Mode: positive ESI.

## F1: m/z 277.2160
79.055 25 C6H7+
81.070 35 C6H9+
91.055 24 C7H7+
93.070 47 C7H9+
95.086 35 C7H11+
99.081 19 C6H11O+
105.070 26 C8H9+
107.086 39 C8H11+
109.101 19 C8H13+
117.070 15 C9H9+
119.086 16 C9H11+
121.101 36 C9H13+
135.117 40 C10H15+
147.117 15 C11H15+
149.132 28 C11H17+
163.112 19 C11H15O+
233.132 20
277.215 100 precursor
Identity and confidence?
Formula only (level 4): ion C18H29O2+; adduct uncertain. Eluted at 237 s.

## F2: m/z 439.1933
83.086 4 C6H11+
91.055 5 C7H7+
100.112 5
101.060 27 C5H9O2+
105.070 5 C8H9+
112.087 7
114.066 10
119.086 13 C9H11+
123.081 6 C8H11O+
133.101 4
135.117 4 C10H15+
159.117 7 C12H15+
177.127 7 C12H17O+
319.151 29 C16H24NaO5+
320.154 6
379.172 67 C18H28NaO7+
380.176 17
439.193 100 precursor
Identity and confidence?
Ion C20H32NaO9+, likely [M+Na]+ of C20H32O9; structure open. Class: Carboxylic acids and derivatives. (p = 0.95). Eluted at 237 s.

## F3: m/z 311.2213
79.055 19 C6H7+
81.070 38 C6H9+
83.086 28 C6H11+
93.070 28 C7H9+
95.086 31 C7H11+
97.102 35 C7H13+
99.081 31 C6H11O+
107.086 27 C8H11+
109.101 27 C8H13+
125.096 38 C8H13O+
133.101 23
139.112 24 C9H15O+
151.112 31 C10H15O+
189.112 22 C9H17O4+
195.138 39 C12H19O2+
275.200 29 C18H27O2+
293.211 100 C18H29O3+
294.214 25
What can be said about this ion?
Ion formula C18H31O4+; adduct and structure open. (p = 1.00). Eluted at 241 s.

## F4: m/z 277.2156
79.055 22 C6H7+
81.070 35 C6H9+
91.055 12 C7H7+
93.070 40 C7H9+
95.086 31 C7H11+
105.070 16 C8H9+
107.086 33 C8H11+
109.101 21 C8H13+
119.086 16 C9H11+
121.101 31 C9H13+
133.101 16
135.117 36 C10H15+
147.117 16 C11H15+
149.132 24 C11H17+
161.132 12 C12H17+
163.148 10 C12H19+
259.205 12 C18H27O+
277.216 100 precursor
Which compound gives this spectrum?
Ion formula C18H29O2+; adduct and structure open. (p = 1.00). Eluted at 242 s.

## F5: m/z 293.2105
79.055 21 C6H7+
81.070 32 C6H9+
91.055 19 C7H7+
93.070 30 C7H9+
95.050 34 C6H7O+
95.086 36 C7H11+
99.081 25 C6H11O+
105.070 21 C8H9+
107.086 37 C8H11+
109.101 23 C8H13+
119.086 19 C9H11+
121.101 20 C9H13+
125.096 21 C8H13O+
133.101 24
151.112 100 C10H15O+
275.200 42 C18H27O2+
277.216 49
293.210 94 precursor
Which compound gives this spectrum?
Ion formula C18H29O3+; adduct and structure open. Class: Fatty Acyls. (p = 1.00). Eluted at 244 s.

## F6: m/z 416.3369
100.112 2
109.101 2
130.123 100 C7H16NO+
131.126 8
134.045 5 C4H8NO4+
139.112 1
155.106 3
173.117 5 C9H17O3+
230.211 7 C13H28NO2+
254.211 2
272.221 9 C15H30NO3+
273.225 2
284.222 1
293.210 2
302.232 42 C16H32NO4+
303.235 9
398.327 2
416.336 29 precursor
Which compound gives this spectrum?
Formula only (level 4): C23H45NO5, [M+H]+. Eluted at 245 s.

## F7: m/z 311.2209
81.070 20 C6H9+
83.086 25 C6H11+
85.065 17 C5H9O+
93.070 25 C7H9+
95.086 48 C7H11+
99.081 19 C6H11O+
109.101 30 C8H13+
111.081 100 C7H11O+
119.086 22 C9H11+
121.101 19 C9H13+
137.096 37 C9H13O+
139.112 22 C9H15O+
151.112 27 C10H15O+
275.200 26 C18H27O2+
277.216 17
293.211 65 C18H29O3+
295.226 22
311.221 24 precursor
What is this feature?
Ion formula C18H31O4+; adduct and structure open. Class: Fatty Acyls. (p = 1.00). Eluted at 247 s.

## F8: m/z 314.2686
81.070 11 C6H9+
83.086 7 C6H11+
93.070 9 C7H9+
95.086 13 C7H11+
107.086 7 C8H11+
109.101 15 C8H13+
128.143 11 C8H18N+
135.117 11 C10H15+
141.127 8 C9H17O+
142.159 100 C9H20N+
143.162 11
154.122 35 C9H16NO+
172.133 100 C9H18NO2+
173.136 11
296.228 7
296.258 14 C18H34NO2+
298.273 17
314.268 35 precursor
What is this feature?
Ion formula C18H36NO3+; adduct and structure open. (p = 0.99). Eluted at 248 s.

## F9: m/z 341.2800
81.070 8 C6H9+
93.070 5 C7H9+
95.086 9 C7H11+
97.102 5 C7H13+
107.086 4 C8H11+
109.101 7 C8H13+
121.101 4 C9H13+
125.096 6 C8H13O+
128.143 5 C8H18N+
135.117 4 C10H15+
155.154 10 C9H19N2+
156.175 13 C10H22N+
170.190 12 C11H24N+
189.112 7
228.196 21 C13H26NO2+
279.231 10 C18H31O2+
323.269 4 C19H35N2O2+
341.280 100 precursor
Which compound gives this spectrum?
Ion C19H37N2O3+, likely [M+H]+ of C19H36N2O3; structure open. (p = 0.77). Eluted at 249 s.

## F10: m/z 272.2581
81.070 8 C6H9+
83.086 13 C6H11+
85.102 6 C6H13+
95.086 10 C7H11+
97.102 9 C7H13+
109.101 7 C8H13+
121.101 8 C9H13+
125.096 6 C8H13O+
135.117 10 C10H15+
149.132 10 C11H17+
153.127 6
163.148 6
195.138 12
219.210 15 C16H27+
236.164 7
237.221 13 C16H29O+
255.162 7
272.258 100 precursor
Identity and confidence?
Ion formula C16H34NO2+; adduct and structure open. (p = 1.00). Eluted at 250 s.

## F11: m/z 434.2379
91.055 14 C7H7+
93.070 17 C7H9+
95.050 42 C6H7O+
95.086 11 C7H11+
98.985 64
105.070 16 C8H9+
107.086 15 C8H11+
117.070 12 C9H9+
119.086 66 C9H11+
121.065 10 C8H9O+
131.086 16 C10H11+
133.101 19
135.117 27 C10H15+
159.117 65 C12H15+
177.127 100 C12H17O+
178.131 17
237.148 32 C14H21O3+
297.169 32 C16H25O5+
Best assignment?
Ion C20H36NO9+, likely [M+NH4]+ of C20H32O9; structure open. (p = 0.97). Eluted at 251 s.

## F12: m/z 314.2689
81.070 2
85.029 1
95.086 13 C7H11+
96.089 1
97.101 8 C7H13+
112.112 1
122.097 2
123.080 3
140.107 33 C8H14NO+
141.110 4
148.060 1
156.175 1
158.117 100 C8H16NO2+
159.121 10
314.268 5 precursor
Identity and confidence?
Ion formula C18H36NO3+; adduct and structure open. (p = 1.00). Eluted at 253 s.

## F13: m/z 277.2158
79.055 26 C6H7+
81.070 41 C6H9+
85.065 11 C5H9O+
91.055 13 C7H7+
93.070 44 C7H9+
95.086 38 C7H11+
105.070 13 C8H9+
107.086 37 C8H11+
109.101 25 C8H13+
119.086 12 C9H11+
121.101 33 C9H13+
133.101 16
135.117 41 C10H15+
137.096 12 C9H13O+
147.117 14 C11H15+
149.132 25 C11H17+
259.205 14 C18H27O+
277.216 100 precursor
What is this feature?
Ion formula C18H29O2+; adduct and structure open. (p = 1.00). Eluted at 254 s.

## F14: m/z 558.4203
79.055 9 C6H7+
81.070 13 C6H9+
86.097 16
87.045 19 C4H7O2+
89.060 48 C4H9O2+
93.070 11 C7H9+
95.086 10 C7H11+
105.070 9 C8H9+
107.086 7 C8H11+
115.076 17 C6H11O2+
117.091 100 C6H13O2+
131.085 7 C10H11+
133.086 29
175.133 39 C9H19O3+
177.112 9 C8H17O4+
233.174 17 C12H25O4+
337.162 10
447.347 9
Best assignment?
Ion C27H60NO10+, likely [M+NH4]+ of C27H56O10; structure open. Class: Organooxygen compounds. (p = 0.94). Eluted at 254 s.

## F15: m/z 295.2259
79.055 24 C6H7+
81.070 56 C6H9+
83.086 30 C6H11+
93.070 40 C7H9+
95.086 40 C7H11+
97.101 24 C7H13+
107.086 42 C8H11+
109.101 41 C8H13+
119.086 24 C9H11+
121.101 33 C9H13+
125.096 24 C8H13O+
133.101 25
135.117 41 C10H15+
151.112 25 C10H15O+
177.127 54 C12H17O+
237.148 23 C14H21O3+
277.216 100 C18H29O2+
278.219 27
Best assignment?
Ion formula C18H31O3+; adduct and structure open. (p = 1.00). Eluted at 255 s.

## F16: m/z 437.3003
81.045 4 C4H5N2+
81.070 2 C6H9+
83.086 3 C6H11+
95.061 3 C5H7N2+
97.102 5 C7H13+
107.086 2 C8H11+
109.101 2 C8H13+
112.087 2
123.055 51 C6H7N2O+
124.059 4
125.096 5 C8H13O+
141.066 45 C6H9N2O2+
142.069 3
379.172 2
406.269 2
419.290 8 C24H39N2O4+
420.293 3
437.300 100 precursor
Which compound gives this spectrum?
Ion C24H41N2O5+, likely [M+H]+ of C24H40N2O5; structure open. (p = 0.76). Eluted at 256 s.

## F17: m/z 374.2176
81.070 9 C6H9+
93.070 10 C7H9+
95.086 9 C7H11+
105.070 9 C8H9+
107.086 10 C8H11+
119.086 10 C9H11+
121.101 16 C9H13+
133.101 9
135.117 19 C10H15+
159.117 11 C12H15+
161.132 17 C12H17+
177.127 53 C12H17O+
178.131 9
237.148 100 C14H21O3+
238.151 19
239.164 7 C14H23O3+
355.263 16
356.266 8
Identity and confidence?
Ion C18H32NO7+, likely [M+NH4]+ of C18H28O7; structure open. (p = 0.94). Eluted at 256 s.

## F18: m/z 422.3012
81.034 3 C5H5O+
81.070 6 C6H9+
83.061 3 C4H7N2+
83.086 3 C6H11+
84.045 6 C4H6NO+
93.070 4 C7H9+
95.061 24 C5H7N2+
95.086 4 C7H11+
102.055 6 C4H8NO2+
112.087 32 C5H10N3+
113.071 13 C5H9N2O+
127.050 18 C5H7N2O2+
130.050 7 C5H8NO3+
148.060 8 C5H10NO4+
277.216 4 C18H29O2+
405.274 9 C23H37N2O4+
406.275 3
422.301 100 precursor
Annotation?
Ion formula C23H40N3O4+; adduct and structure open. (p = 0.98). Eluted at 257 s.

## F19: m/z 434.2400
79.055 10 C6H7+
81.070 11 C6H9+
93.070 17 C7H9+
95.050 16 C6H7O+
98.985 71
105.070 10 C8H9+
107.086 16 C8H11+
112.087 18
119.086 27 C9H11+
133.101 15
135.117 22 C10H15+
159.117 40 C12H15+
177.127 100 C12H17O+
178.131 16
237.148 72 C14H21O3+
238.152 12
297.169 23 C16H25O5+
408.321 24
Annotation?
Ion C20H36NO9+, likely [M+NH4]+ of C20H32O9; structure open. (p = 0.95). Eluted at 257 s.

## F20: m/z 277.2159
79.055 22 C6H7+
81.070 47 C6H9+
93.070 43 C7H9+
95.086 46 C7H11+
99.081 12 C6H11O+
105.070 15 C8H9+
107.086 33 C8H11+
109.101 25 C8H13+
119.086 15 C9H11+
121.101 32 C9H13+
133.101 16
135.117 38 C10H15+
147.117 15 C11H15+
149.132 25 C11H17+
161.132 14 C12H17+
163.111 14 C11H15O+
259.205 16 C18H27O+
277.216 100 precursor
Which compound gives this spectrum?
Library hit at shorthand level: FA 18:4 | C18H28O2 | [M+H]+. The chain is known only by its carbons and double bonds. Class: fatty acid. May be an in-source fragment of F15. Eluted at 259 s.

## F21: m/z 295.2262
79.055 26 C6H7+
81.070 69 C6H9+
83.086 44 C6H11+
93.070 40 C7H9+
95.086 50 C7H11+
99.081 40 C6H11O+
107.086 34 C8H11+
109.101 31 C8H13+
121.101 37 C9H13+
133.101 23
135.117 30 C10H15+
151.112 41 C10H15O+
161.132 27 C12H17+
163.112 22 C11H15O+
259.205 25 C18H27O+
277.216 100 C18H29O2+
278.219 28
295.226 28 precursor
Which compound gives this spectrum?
Ion formula C18H31O3+; adduct and structure open. (p = 1.00). Eluted at 261 s.

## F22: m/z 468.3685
81.070 2
95.086 2
97.102 2
109.101 4 C8H13+
128.143 70 C8H18N+
129.147 6
154.122 11 C9H16NO+
168.138 2
170.154 2
171.076 3
172.133 17 C9H18NO2+
173.136 2
186.149 2
282.242 22 C17H32NO2+
283.245 5
340.248 2
354.263 2
468.368 100 precursor
Annotation?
Ion formula probably C27H50NO5+. (p = 0.69). Eluted at 263 s.

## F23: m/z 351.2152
79.055 26 C6H7+
81.070 26 C6H9+
91.055 11 C7H7+
93.070 19 C7H9+
95.086 24 C7H11+
97.065 20 C6H9O+
97.102 15 C7H13+
99.081 10
105.070 12 C8H9+
107.086 14 C8H11+
109.101 13 C8H13+
113.060 37 C6H9O2+
119.086 14 C9H11+
121.101 15 C9H13+
125.096 46 C8H13O+
135.117 14 C10H15+
145.101 11 C11H13+
351.215 100 precursor
Annotation?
Level 3: related to FA 18:4;O, with +C2H2O2 (+58.0055 Da). So [M+H]+ of C20H30O5. The link is tentative. Eluted at 263 s.

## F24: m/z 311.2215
81.070 85 C6H9+
83.086 41 C6H11+
91.055 41 C7H7+
93.070 68 C7H9+
95.086 88 C7H11+
105.070 44 C8H9+
107.086 56 C8H11+
109.101 68 C8H13+
121.101 46 C9H13+
133.101 70
135.117 41 C10H15+
139.112 41 C9H15O+
149.132 42 C11H17+
151.112 43 C10H15O+
275.200 69 C18H27O2+
277.216 49
293.211 100 C18H29O3+
311.224 60 precursor
What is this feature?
Ion formula C18H31O4+; adduct and structure open. (p = 1.00). Eluted at 265 s.

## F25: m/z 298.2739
79.055 15 C6H7+
81.070 61 C6H9+
83.086 46 C6H11+
93.070 25 C7H9+
95.086 71 C7H11+
97.102 46 C7H13+
105.070 17 C8H9+
107.086 24 C8H11+
109.101 34 C8H13+
111.117 18 C8H15+
119.086 20 C9H11+
121.101 39 C9H13+
123.117 18 C9H15+
133.101 21
135.117 22 C10H15+
161.132 28 C12H17+
179.143 21
298.274 100 precursor
What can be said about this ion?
Ion formula C18H36NO2+; adduct and structure open. Class: Fatty Acyls. (p = 1.00). Eluted at 265 s.
Structure candidates for C18H35NO2 [M+H]+, most likely first: CCCCCCCCCC(=O)CCCCCCCC(N)=O (in silico) (0.17) | 8-(3-octyloxiran-2-yl)octanamide, CCCCCCCCC1OC1CCCCCCCC(N)=O (0.04) | other (0.79)

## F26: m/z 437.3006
79.055 1
81.045 4 C4H5N2+
81.070 4 C6H9+
93.070 1
95.061 2 C5H7N2+
95.086 1
98.985 1
121.101 2
123.055 46 C6H7N2O+
123.117 2
124.059 3
141.066 51 C6H9N2O2+
141.127 5 C9H17O+
142.070 4
379.172 1
419.290 7 C24H39N2O4+
420.293 2
437.300 100 precursor
Which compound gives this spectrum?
Ion C24H41N2O5+, likely [M+H]+ of C24H40N2O5; structure open. (p = 0.76). Eluted at 267 s.

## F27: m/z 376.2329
79.055 19 C6H7+
81.070 41 C6H9+
83.050 19 C5H7O+
93.070 38 C7H9+
95.086 45 C7H11+
105.070 28 C8H9+
107.086 49 C8H11+
109.101 18 C8H13+
119.086 21 C9H11+
121.101 100 C9H13+
133.101 22
135.117 20 C10H15+
139.112 21 C9H15O+
161.132 80 C12H17+
179.143 94 C12H19O+
239.164 94 C14H23O3+
240.167 19
299.185 21 C16H27O5+
Identity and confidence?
Ion C18H34NO7+, likely [M+NH4]+ of C18H30O7; structure open. (p = 0.97). Eluted at 269 s.

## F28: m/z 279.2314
79.055 15 C6H7+
81.070 90 C6H9+
83.086 17 C6H11+
85.102 41 C6H13+
93.070 23 C7H9+
95.086 100 C7H11+
107.086 24 C8H11+
109.101 50 C8H13+
113.096 48 C7H13O+
121.101 22 C9H13+
123.117 22 C9H15+
133.101 28
135.117 29 C10H15+
137.132 16 C10H17+
149.132 17 C11H17+
153.127 13 C10H17O+
261.221 18 C18H29O+
279.231 78 precursor
Best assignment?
Ion formula C18H31O2+; adduct and structure open. (p = 1.00). Eluted at 271 s.

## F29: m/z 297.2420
81.070 95 C6H9+
83.086 40 C6H11+
85.102 23 C6H13+
93.070 36 C7H9+
95.086 100 C7H11+
97.102 24 C7H13+
107.086 41 C8H11+
109.101 60 C8H13+
113.096 30 C7H13O+
121.101 40 C9H13+
123.117 25 C9H15+
133.065 65 C9H9O+
133.101 25
135.117 44 C10H15+
149.132 28 C11H17+
261.221 32 C18H29O+
279.232 86 C18H31O2+
280.232 30
Best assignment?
Ion formula C18H33O3+; adduct and structure open. (p = 1.00). Eluted at 273 s.

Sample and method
Sample origin: Homo sapiens
Acquired on: Q Exactive
Preparation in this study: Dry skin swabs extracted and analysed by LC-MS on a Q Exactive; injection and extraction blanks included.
Time: 12 days since placement
Material: skin swab, left hip (dry swab)
Clinical group: post rupture
Title: Swabs from Forensics Body Decomposition Project
Accession: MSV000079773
